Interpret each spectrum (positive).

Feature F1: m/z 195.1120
x=107.0584 y=9 "C6H7N2+ loss of C4H8O2" | x=108.0664 y=6 | x=117.0556 y=6 | x=118.0638 y=8 "C8H8N+ loss of C2H7NO2" | x=121.0750 y=43 "C7H9N2+ loss of C3H6O2" | x=122.0825 y=30 | x=123.0905 y=48 "C7H11N2+ loss of C3H4O2" | x=133.0743 y=6 "C8H9N2+ loss of C2H6O2" | x=134.0826 y=6 | x=135.0910 y=21 "C8H11N2+ loss of C2H4O2" | x=136.0972 y=7 | x=149.1068 y=100 "C9H13N2+ loss of CH2O2" | x=150.1092 y=10 | x=195.1111 y=6 "precursor"
-> Ion C10H15N2O2+, likely [M+H]+ of C10H14N2O2; structure open. Class: Diazines. Estimated probability 0.94. Elutes at 248 s.
Ranked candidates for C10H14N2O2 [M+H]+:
- 4-(5,6-dimethylpyrazin-2-yl)butanoic acid, Cc1ncc(CCCC(=O)O)nc1C (0.10)
- Cc1cnc(C)c(CCCC(=O)O)n1 (in silico) (0.07)
- Cc1cnc(CCCC(=O)O)c(C)n1 (in silico) (0.04)
- other (0.79)

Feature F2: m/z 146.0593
x=116.0483 y=5 "C8H6N+ loss of CH2O" | x=117.0562 y=88 | x=118.0638 y=100 "C8H8N+ loss of CO" | x=119.0667 y=12
-> Composition C9H8NO+; not identified further. Estimated probability 1.00. Elutes at 289 s.

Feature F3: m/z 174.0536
x=101.0366 y=8 "C8H5+ loss of C2H3NO2" | x=102.0454 y=6 | x=103.0522 y=6 "C8H7+ loss of C2HNO2" | x=104.0483 y=49 "C7H6N+ loss of C3H2O2" | x=115.0522 y=6 "C9H7+ loss of CHNO2" | x=117.0562 y=24 | x=118.0637 y=63 "C8H8N+ loss of C2O2" | x=128.0485 y=100 "C9H6N+ loss of CH2O2" | x=129.0454 y=20 | x=130.0405 y=7 | x=130.0628 y=7 "C9H8N+ loss of CO2" | x=132.0438 y=97 "C8H6NO+ loss of C2H2O" | x=133.0475 y=15 | x=146.0591 y=23 "C9H8NO+ loss of CO"
-> Composition C10H8NO2+; not identified further. Class: Indoles and derivatives. Estimated probability 1.00. Elutes at 209 s.
Ranked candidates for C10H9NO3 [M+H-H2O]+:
- (2-oxo-2,3-dihydro-1H-indol-3-yl)acetic acid, O=C(O)CC1C(O)=Nc2ccccc21 (0.30)
- other (0.70)

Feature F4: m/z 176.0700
x=101.0376 y=5 "C8H5+ loss of C2H5NO2" | x=103.0529 y=21 "C8H7+ loss of C2H3NO2" | x=104.0488 y=31 "C7H6N+ loss of C3H4O2" | x=105.0457 y=6 | x=117.0563 y=21 | x=118.0640 y=53 "C8H8N+ loss of C2H2O2" | x=119.0673 y=4 | x=128.0487 y=68 "C9H6N+ loss of CH4O2" | x=129.0482 y=7 | x=130.0643 y=100 "C9H8N+ loss of CH2O2" | x=131.0681 y=9 | x=132.0436 y=65 "C8H6NO+ loss of C2H4O" | x=133.0467 y=7 | x=146.0593 y=19 "C9H8NO+ loss of CH2O"
-> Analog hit: (2-oxo-2,3-dihydro-1H-indol-3-yl)acetic acid | O=C(O)CC1C(=O)Nc2ccccc21 | [M+H]+ | delta -15.9949 | -O. (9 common, 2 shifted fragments) That gives C10H9NO2 ([M+H]+). Probably one oxygen fewer (a deoxy form); the site is not known. The formula is firmer than the structure. Elutes at 266 s.

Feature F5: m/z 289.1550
x=98.0951 y=100 "C6H12N+ loss of C10H9NO3" | x=116.1058 y=27 "C6H14NO+ loss of C10H7NO2" | x=130.0645 y=99 "C9H8N+ loss of C7H13NO3" | x=140.0251 y=11 | x=144.0797 y=10 | x=144.1013 y=28 "C7H14NO2+ loss of C9H7NO" | x=155.0367 y=13 | x=169.0762 y=33 "C11H9N2+ loss of C5H12O3" | x=183.0326 y=34 | x=186.1277 y=72 "C13H16N+ loss of C3H5NO3" | x=225.1373 y=11 "C15H17N2+ loss of CH2O2 + H2O" | x=227.0587 y=13 | x=243.1492 y=32 "C15H19N2O+ loss of CH2O2" | x=271.1430 y=27 "C16H19N2O2+ loss of H2O"
-> Ion C16H21N2O3+, likely [M+H]+ of C16H20N2O3; structure open. Estimated probability 0.92. Elutes at 313 s.

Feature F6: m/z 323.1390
x=105.0685 y=13 "C8H9+" | x=115.0529 y=4 "C9H7+" | x=117.0562 y=7 | x=120.0793 y=4 | x=130.0641 y=24 "C9H8N+ loss of C10H11NO3" | x=132.0799 y=100 "C9H10N+ loss of C10H9NO3" | x=133.0832 y=7 | x=169.0762 y=8 "C11H9N2+ loss of C8H10O3" | x=178.0860 y=12 "C10H12NO2+ loss of C9H7NO" | x=220.1119 y=64 "C16H14N+ loss of C3H5NO3" | x=221.1150 y=12 | x=259.1231 y=6 "C18H15N2+ loss of CH2O2 + H2O" | x=277.1339 y=6 "C18H17N2O+ loss of CH2O2" | x=305.1288 y=11 "C19H17N2O2+ loss of H2O"
-> Ion C19H19N2O3+, likely [M+H]+ of C19H18N2O3; structure open. Class: Carboxylic acids and derivatives. Estimated probability 0.95. Elutes at 337 s.
Ranked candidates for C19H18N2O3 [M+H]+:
- O=C(CNC(Cc1ccccc1)C(=O)O)c1c[nH]c2ccccc12 (in silico) (0.16)
- other (0.84)

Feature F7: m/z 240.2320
x=95.0840 y=4 "C7H11+ loss of C8H19NO" | x=103.0530 y=9 | x=105.0688 y=100 "C8H9+ loss of C7H21NO" | x=106.0726 y=11 | x=109.1001 y=3 | x=120.0811 y=3 | x=122.0960 y=6 "C8H12N+ loss of C7H18O" | x=183.1735 y=2 | x=240.2315 y=13 "precursor"
-> Composition C15H30NO+; not identified further. Estimated probability 0.94. Elutes at 495 s.

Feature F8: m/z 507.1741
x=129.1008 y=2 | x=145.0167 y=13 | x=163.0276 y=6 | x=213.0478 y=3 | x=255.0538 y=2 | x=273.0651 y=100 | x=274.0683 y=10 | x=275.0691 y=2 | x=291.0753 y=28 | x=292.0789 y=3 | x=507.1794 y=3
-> No annotation. Elutes at 227 s.

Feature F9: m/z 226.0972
x=109.0384 y=45 "C5H5N2O+ loss of C8H7N" | x=110.0407 y=2 | x=116.0484 y=29 "C8H6N+ loss of C5H6N2O" | x=117.0528 y=3 | x=118.0641 y=5 "C8H8N+ loss of C5H4N2O" | x=127.0493 y=18 | x=130.0639 y=3 | x=144.0438 y=100 "C9H6NO+ loss of C4H6N2" | x=145.0473 y=12 | x=226.0973 y=4 "precursor"
-> Ion C13H12N3O+, likely [M+H]+ of C13H11N3O; structure open. Class: Indoles and derivatives. Estimated probability 0.97. Elutes at 239 s.
Ranked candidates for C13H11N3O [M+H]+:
- 1H-indol-3-yl-(1-methylimidazol-2-yl)methanone, Cn1ccnc1C(=O)c1c[nH]c2ccccc12 (0.10)
- other (0.90)

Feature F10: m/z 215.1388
x=95.0846 y=45 "C7H11+ loss of C3H8N2O3" | x=96.0439 y=10 "C5H6NO+ loss of C5H13NO2" | x=99.0543 y=19 "C4H7N2O+ loss of C6H12O2" | x=103.0525 y=18 | x=105.0685 y=20 | x=109.0999 y=25 "C8H13+ loss of C2H6N2O3" | x=110.0976 y=12 "C7H12N+ loss of C3H7NO3" | x=111.0534 y=13 "C5H7N2O+ loss of C5H12O2" | x=126.1268 y=12 "C8H16N+ loss of C2H3NO3" | x=136.1117 y=18 "C9H14N+ loss of CH5NO3" | x=154.1215 y=26 "C9H16NO+ loss of CH3NO2" | x=179.1176 y=56 "C10H15N2O+ loss of 2 H2O" | x=197.1290 y=100 "C10H17N2O2+ loss of H2O" | x=198.1308 y=16
-> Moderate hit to Dethiobiotin, CC1NC(=O)NC1CCCCCC(=O)O; C10H18N2O3 as [M+H]+. The formula is firmer than the structure. Compound class: Fatty Acyls. Elutes at 274 s.

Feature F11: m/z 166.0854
x=95.0475 y=8 "C6H7O+ loss of C3H5NO" | x=102.0445 y=2 | x=103.0528 y=66 "C8H7+ loss of CH5NO2" | x=104.0567 y=12 | x=105.0428 y=4 | x=106.0518 y=3 | x=107.0586 y=11 | x=108.0667 y=28 | x=109.0698 y=5 | x=115.0518 y=3 | x=120.0797 y=100 "C8H10N+ loss of CH2O2" | x=121.0751 y=58 | x=122.0831 y=28 | x=123.0878 y=4
-> Ion C9H12NO2+, likely [M+H]+ of C9H11NO2; structure open. Estimated probability 0.99. Elutes at 132 s.
Ranked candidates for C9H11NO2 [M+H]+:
- Phenylalanine, NC(Cc1ccccc1)C(=O)O (0.29)
- other (0.71)

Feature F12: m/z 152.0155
x=97.0095 y=24 "C5H5S+ loss of C2HNO" | x=98.0119 y=2 | x=99.0061 y=4 | x=102.0526 y=2 | x=103.0541 y=4 | x=106.0652 y=3 | x=113.9627 y=3 | x=119.0345 y=7 | x=121.0392 y=4 | x=124.0209 y=5 "C6H6NS+ loss of CO" | x=125.0046 y=17 "C6H5OS+ loss of HCN" | x=134.0051 y=16 "C7H4NS+ loss of H2O" | x=135.0079 y=3 | x=152.0163 y=100 "precursor"
-> Ion C7H6NOS+, likely [M+H]+ of C7H5NOS; structure open. Estimated probability 0.93. Elutes at 213 s.

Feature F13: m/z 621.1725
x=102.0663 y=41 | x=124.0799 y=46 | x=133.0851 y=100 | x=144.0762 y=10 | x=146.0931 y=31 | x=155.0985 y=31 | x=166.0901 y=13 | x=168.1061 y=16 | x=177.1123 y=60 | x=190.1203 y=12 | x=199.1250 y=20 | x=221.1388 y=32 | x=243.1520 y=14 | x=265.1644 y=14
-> Not annotated. Elutes at 445 s.

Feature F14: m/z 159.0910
x=103.0532 y=32 "C8H7+ loss of C2H4N2" | x=105.0687 y=17 "C8H9+ loss of C2H2N2" | x=115.0542 y=87 "C9H7+ loss of CH4N2" | x=116.9769 y=25 | x=117.0567 y=77 | x=120.0810 y=16 "C8H10N+ loss of C2HN" | x=130.0646 y=100 "C9H8N+ loss of CH3N" | x=131.0693 y=16 | x=132.0813 y=38 "C9H10N+ loss of HCN" | x=142.0658 y=14 "C10H8N+ loss of NH3" | x=143.0707 y=19 | x=144.0667 y=13 | x=144.0794 y=32 | x=159.0920 y=22 "precursor"
-> Ion C10H11N2+, likely [M+H]+ of C10H10N2; structure open. Class: Indoles and derivatives. Estimated probability 0.88. Elutes at 106 s.
Ranked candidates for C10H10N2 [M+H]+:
- 1,2,3,4-tetrahydropyrrolo[2,3-b]indole, c1ccc2c3c([nH]c2c1)NCC3 (0.39)
- 3-(aziridin-2-yl)-1H-indole, c1ccc2c(C3CN3)c[nH]c2c1 (0.10)
- 2-(1H-indol-3-yl)ethanimine, N=CCc1c[nH]c2ccccc12 (0.06)
- other (0.45)

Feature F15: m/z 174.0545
x=104.0479 y=39 "C7H6N+ loss of C3H2O2" | x=115.0526 y=9 "C9H7+ loss of CHNO2" | x=116.0483 y=4 "C8H6N+ loss of C2H2O2" | x=117.0566 y=27 | x=118.0641 y=48 "C8H8N+ loss of C2O2" | x=119.0672 y=5 | x=128.0486 y=100 "C9H6N+ loss of CH2O2" | x=129.0455 y=15 | x=130.0645 y=6 "C9H8N+ loss of CO2" | x=132.0435 y=96 "C8H6NO+ loss of C2H2O" | x=133.0465 y=8 | x=146.0590 y=29 "C9H8NO+ loss of CO" | x=147.0625 y=5 | x=174.0541 y=5 "precursor"
-> Composition C10H8NO2+; not identified further. Class: Indoles and derivatives. Estimated probability 1.00. Elutes at 245 s.
Ranked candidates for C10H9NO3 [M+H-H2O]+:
- (2-oxo-2,3-dihydro-1H-indol-3-yl)acetic acid, O=C(O)CC1C(O)=Nc2ccccc21 (0.30)
- other (0.70)

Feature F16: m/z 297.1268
x=103.0531 y=15 "C8H7+ loss of C6H14N2O3S" | x=104.0524 y=4 "C4H10NS+ loss of C10H11NO3" | x=120.0799 y=100 "C8H10N+ phenylalanine immonium" | x=121.0827 y=12 | x=129.1010 y=2 | x=133.0310 y=3 "C5H9O2S+ (piece *C(CCSC)C(=O)O)" | x=136.0758 y=2 "C8H10NO+ loss of C6H11NO2S" | x=144.0426 y=3 | x=150.0570 y=2 "C5H12NO2S+ (piece *NC(CCSC)C(=O)O)"
-> [M+H]+, C14H20N2O3S, CSCCC(NC(=O)C(N)Cc1ccccc1)C(=O)O, H-Phe-Met-OH [level 2] No standard was run, so an isomer is possible. Belongs to Organic acids and derivatives > Carboxylic acids and derivatives. Elutes at 236 s.

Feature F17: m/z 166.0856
x=95.0502 y=8 "C6H7O+ loss of C3H5NO" | x=103.0530 y=100 "C8H7+ loss of CH5NO2" | x=104.0534 y=13 | x=107.0470 y=7 "C7H7O+ loss of C2H5NO" | x=109.0748 y=5 | x=115.0526 y=6 | x=117.0560 y=8 | x=120.0800 y=99 "C8H10N+ loss of CH2O2" | x=121.0819 y=17 | x=125.0700 y=13 | x=138.0730 y=5 | x=139.0485 y=5 | x=144.0429 y=9 | x=151.1209 y=6
-> Ion C9H12NO2+, likely [M+H]+ of C9H11NO2; structure open. Estimated probability 0.93. Elutes at 303 s.
Ranked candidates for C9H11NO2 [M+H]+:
- Phenylalanine, NC(Cc1ccccc1)C(=O)O (0.26)
- other (0.74)

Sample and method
Organism: Photorhabdus or Xenorhabdus
Instrument: impact
Preparation in this study: Bacterial cultures grown in two media, extracted with methanol, analysed by LC-MS/MS on a Bruker impact qTOF.
Sample: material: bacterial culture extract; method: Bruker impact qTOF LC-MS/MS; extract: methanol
Title: PhotoXeno Thai screen
Accession: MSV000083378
